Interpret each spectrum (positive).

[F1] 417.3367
83.050; 6 "C5H7O+" | 97.064; 17 "C6H9O+" | 99.081; 4 "C6H11O+" | 135.078; 6 | 135.119; 8 | 160.188; 4 | 163.114; 6 | 163.146; 5 | 177.127; 33 "C12H17O+" | 184.072; 8 | 207.102; 5 "C12H15O3+" | 217.163; 5 | 221.162; 4 | 223.207; 4 | 229.165; 5 | 231.177; 6 | 235.207; 11 | 252.183; 5 | 272.214; 4 | 275.127; 5 | 277.065; 5 | 318.061; 4 | 323.269; 5 | 381.313; 8 | 382.329; 6 | 399.327; 47 "C27H43O2+ loss of H2O" | 400.333; 8 | 417.338; 100 "C27H45O3+ (precursor)"
Ion formula C27H45O3+; adduct and structure open. Estimated probability 0.99. RT 8.2 min.
Candidates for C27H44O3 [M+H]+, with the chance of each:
- 5alpha,8alpha-epidioxycholest-6-en-3beta-ol, CC(C)CCCC(C)C1CCC2C1(C)CCC1C23C=CC2(CC(O)CCC12C)OO3 (6%)
- 7alpha,25-dihydroxy-4-cholesten-3-one, CC(CCCC(C)(C)O)C1CCC2C3C(O)CC4=CC(=O)CCC4(C)C3CCC12C (5%)
- 7alpha,12alpha-dihydroxycholest-4-en-3-one, CC(C)CCCC(C)C1CCC2C3C(O)CC4=CC(=O)CCC4(C)C3CC(O)C12C (5%)
- 7-keto-25-hydroxycholesterol, CC(CCCC(C)(C)O)C1CCC2C3C(=O)C=C4CC(O)CCC4(C)C3CCC12C (3%)
- something else (81%)

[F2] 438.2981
98.985; 4 "H4O4P+" | 142.025; 3 | 150.145; 2 | 155.011; 8 "C3H8O5P+" | 161.132; 2 | 162.945; 2 | 167.107; 1 | 180.957; 1 | 198.051; 4 | 221.226; 1 | 223.175; 2 | 266.284; 79 "C18H36N+" | 267.237; 2 | 267.288; 15 | 273.142; 1 | 284.293; 32 | 285.302; 6 | 286.306; 1 | 290.160; 2 | 297.283; 1 | 364.260; 5 "C18H39NO4P+ loss of C3H6O2" | 395.260; 3 | 419.752; 2 | 420.188; 1 | 420.287; 13 "C21H43NO5P+ loss of H2O" | 420.333; 2 | 421.288; 5 | 438.298; 100 "C21H45NO6P+ (precursor)"
C21H45NO6P+; most likely C21H44NO6P as [M+H]+. No structure assigned. Estimated probability 0.94. RT 8.1 min.

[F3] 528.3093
86.098; 4 | 95.086; 5 "C7H11+" | 104.109; 7 | 105.107; 4 | 117.067; 5 | 129.064; 4 | 147.118; 6 | 155.012; 4 | 159.116; 9 | 173.023; 12 | 184.073; 20 "C5H15NO4P+" | 185.077; 11 | 216.061; 7 | 231.216; 4 | 313.251; 4 | 356.292; 11 | 387.224; 5 | 387.290; 100 "C25H39O3+" | 388.291; 31 | 467.252; 4 | 475.227; 4 | 486.264; 5 "C24H41NO7P+ loss of C3H6" | 496.343; 4 | 510.299; 28 "C27H45NO6P+ loss of H2O" | 511.308; 23 "C27H46NO6P+•" | 525.361; 11 | 526.298; 6 | 528.310; 95 "C27H47NO7P+ (precursor)"
Ion formula C27H47NO7P+; adduct and structure open. Class: Glycerophospholipids. Estimated probability 0.94. RT 8.0 min.

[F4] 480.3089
87.050; 2 | 95.085; 2 | 97.104; 3 | 98.984; 3 | 99.082; 2 | 149.132; 2 | 155.011; 3 | 173.022; 2 | 173.154; 3 | 175.108; 2 | 184.073; 3 | 191.184; 2 | 198.054; 4 | 216.062; 2 | 265.257; 3 | 308.298; 17 | 309.303; 2 | 339.292; 100 | 340.252; 2 | 340.297; 12 | 341.289; 4 | 342.295; 2 | 419.257; 7 "C21H40O6P+ loss of C2H7NO" | 462.300; 15 "C23H45NO6P+ loss of H2O" | 463.306; 4 | 464.303; 2 | 477.317; 3 | 480.308; 46 "C23H47NO7P+ (precursor)"
[M+H]+ of LPE 18:1, C23H46NO7P (rule-based lipid annotation). The chain is known only by its carbons and double bonds. RT 8.0 min.

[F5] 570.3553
81.071; 1 | 86.096; 10 "C5H12N+" | 104.051; 2 | 104.107; 33 "C5H14NO+" | 105.112; 5 | 125.001; 12 "C2H6O4P+" | 163.012; 1 | 166.060; 2 | 179.110; 2 | 181.027; 1 | 182.104; 2 | 184.073; 86 "C5H15NO4P+" | 185.075; 6 | 201.131; 2 | 313.244; 1 | 387.299; 2 | 430.339; 1 | 435.190; 2 | 467.064; 1 | 506.390; 1 | 537.369; 1 | 551.504; 1 | 552.344; 9 "C30H51NO6P+ loss of H2O" | 553.369; 3 | 554.366; 1 | 567.357; 1 | 568.345; 2 | 570.354; 100 "C30H53NO7P+ (precursor)"
Lipid: LPC 22:5 (C30H52NO7P, [M+H]+). RT 7.9 min.

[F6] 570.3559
86.096; 9 "C5H12N+" | 104.107; 44 "C5H14NO+" | 105.108; 2 | 125.001; 12 "C2H6O4P+" | 166.065; 2 | 184.074; 100 "C5H15NO4P+" | 185.078; 5 | 186.078; 2 | 199.036; 1 | 552.345; 6 "C30H51NO6P+ loss of H2O" | 568.343; 1 | 570.356; 97 "C30H53NO7P+ (precursor)"
[M+H]+ of LPC 22:5, C30H52NO7P (rule-based lipid annotation). RT 8.0 min.

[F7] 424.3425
81.070; 1 | 83.085; 2 "C6H11+" | 85.028; 32 "C4H5O2+" | 86.033; 1 | 95.086; 1 "C7H11+" | 97.101; 1 "C7H13+" | 109.100; 1 | 121.101; 1 | 123.118; 1 | 144.102; 3 "C7H14NO2+" | 147.117; 1 | 245.228; 1 | 263.239; 1 | 365.269; 1 | 424.343; 100 "C25H46NO4+ (precursor)"
Ion formula C25H46NO4+; adduct and structure open. Estimated probability 1.00. RT 8.0 min.

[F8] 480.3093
115.110; 2 | 117.091; 2 | 121.101; 2 | 124.016; 1 | 135.116; 2 | 155.010; 3 | 173.021; 1 | 173.153; 2 | 184.074; 1 | 216.065; 5 | 265.252; 2 | 266.258; 1 | 308.297; 9 | 309.302; 2 | 339.291; 100 "C21H39O3+" | 340.294; 24 | 341.293; 3 | 419.260; 6 | 420.255; 1 | 462.298; 26 "C23H45NO6P+ loss of H2O" | 463.304; 7 | 464.303; 2 | 477.325; 1 | 478.317; 1 | 480.311; 49 "C23H47NO7P+ (precursor)"
LPE 18:1, C23H46NO7P, [M+H]+; lysophosphatidylethanolamine by its class-specific fragments. RT 8.0 min.

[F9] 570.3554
86.096; 7 "C5H12N+" | 104.107; 40 "C5H14NO+" | 105.111; 2 | 125.000; 12 "C2H6O4P+" | 166.064; 1 | 184.074; 91 "C5H15NO4P+" | 185.077; 8 | 186.077; 1 | 258.110; 2 | 552.345; 4 "C30H51NO6P+ loss of H2O" | 553.352; 3 | 570.355; 100 "C30H53NO7P+ (precursor)"
Lipid: LPC 22:5 (C30H52NO7P, [M+H]+). The chain is known only by its carbons and double bonds. RT 8.1 min.

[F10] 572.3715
76.023; 1 | 80.976; 1 | 86.097; 4 | 91.055; 1 | 98.946; 1 | 104.108; 7 "C5H14NO+" | 116.068; 1 | 124.079; 1 | 125.001; 10 "C2H6O4P+" | 177.110; 1 | 178.988; 1 | 184.039; 2 | 184.074; 100 "C5H15NO4P+" | 185.078; 9 | 196.836; 1 | 209.156; 1 | 235.121; 1 | 239.118; 1 | 269.095; 1 | 272.172; 1 | 389.294; 2 | 421.181; 1 | 446.735; 1 | 525.770; 1 | 544.336; 1 | 569.342; 1 | 570.351; 6 | 572.374; 20 "C30H55NO7P+ (precursor)"
Level 3: LPC 22:4 | C30H54NO7P | [M+H]+. RT 8.2 min.

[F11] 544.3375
86.096; 7 "C5H12N+" | 104.107; 58 "C5H14NO+" | 105.110; 3 | 125.000; 3 | 146.982; 12 "C2H5NaO4P+" | 162.946; 2 | 163.015; 1 | 176.994; 1 | 180.955; 2 | 184.073; 8 | 240.096; 1 | 321.212; 1 | 339.221; 1 | 339.291; 8 "C21H39O3+" | 340.296; 3 | 441.241; 1 | 475.212; 3 | 485.265; 50 "C23H43NaO7P+ loss of C3H9N" | 486.265; 14 | 487.270; 3 | 504.346; 3 "C26H51NO6P+ loss of HNaO" | 505.353; 1 | 511.800; 1 | 541.330; 27 | 541.832; 22 | 542.332; 11 | 542.831; 1 | 544.339; 100 "C26H52NNaO7P+ (precursor)"
C26H52NNaO7P+; most likely C26H52NO7P as [M+Na]+. No structure assigned. Class: Glycerophospholipids. Estimated probability 0.97. RT 8.1 min.

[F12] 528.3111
81.071; 5 "C6H9+" | 86.096; 4 "C5H12N+" | 104.107; 16 "C5H14NO+" | 105.070; 6 "C8H9+" | 119.088; 4 | 124.015; 3 | 125.000; 6 "C2H6O4P+" | 145.101; 3 "C11H13+" | 162.951; 4 | 173.132; 4 "C13H17+" | 184.075; 34 "C12H10NO+" | 185.078; 19 | 186.078; 18 | 216.071; 5 | 240.099; 11 "C8H19NO5P+" | 295.235; 4 | 313.251; 9 | 339.294; 3 | 356.298; 8 | 387.291; 61 "C25H39O3+" | 388.292; 17 | 496.329; 4 | 510.299; 21 "C27H45NO6P+ loss of H2O" | 511.303; 8 | 523.211; 4 | 525.360; 14 | 526.368; 4 | 528.317; 100
Level 4: C27H47NO7P+. RT 8.0 min.

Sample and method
Species: Homo sapiens
Instrument: maXis 4G
Preparation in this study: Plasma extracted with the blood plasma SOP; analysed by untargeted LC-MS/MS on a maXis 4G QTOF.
Material: blood plasma
Clinical group: healthy
Project: Nobel twin study blood plasma
Tags: blood, serum, twins, NAFLD, Cirrhosis
